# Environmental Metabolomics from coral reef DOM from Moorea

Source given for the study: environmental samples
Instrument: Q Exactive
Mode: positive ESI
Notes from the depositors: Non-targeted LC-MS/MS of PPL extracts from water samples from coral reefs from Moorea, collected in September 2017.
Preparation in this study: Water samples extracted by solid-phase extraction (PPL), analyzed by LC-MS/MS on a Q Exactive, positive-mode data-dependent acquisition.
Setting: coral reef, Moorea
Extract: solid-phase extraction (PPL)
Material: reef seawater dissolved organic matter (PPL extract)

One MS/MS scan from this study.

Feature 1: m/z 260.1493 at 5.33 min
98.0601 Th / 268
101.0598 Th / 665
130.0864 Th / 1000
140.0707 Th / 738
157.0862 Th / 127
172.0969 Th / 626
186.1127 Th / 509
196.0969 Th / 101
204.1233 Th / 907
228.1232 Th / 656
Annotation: Composition C12H22NO5+; not identified further. (p = 1.00).
Peak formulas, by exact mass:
  228.1232 C11H18NO4+ (loss of CH4O)
  204.1233 C9H18NO4+ (loss of C3H4O)
  196.0969 C10H14NO3+ (loss of C2H8O2)
  186.1127 C9H16NO3+ (loss of C3H6O2)
  172.0969 C8H14NO3+ (loss of C4H8O2)
  157.0862 C8H13O3+ (loss of C4H9NO2)
  140.0707 C7H10NO2+ (loss of C5H12O3)
  130.0864 C6H12NO2+ (loss of C6H10O3)
  101.0598 C5H9O2+ (loss of C7H13NO3)
  98.0601 C5H8NO+ (loss of C7H14O4)
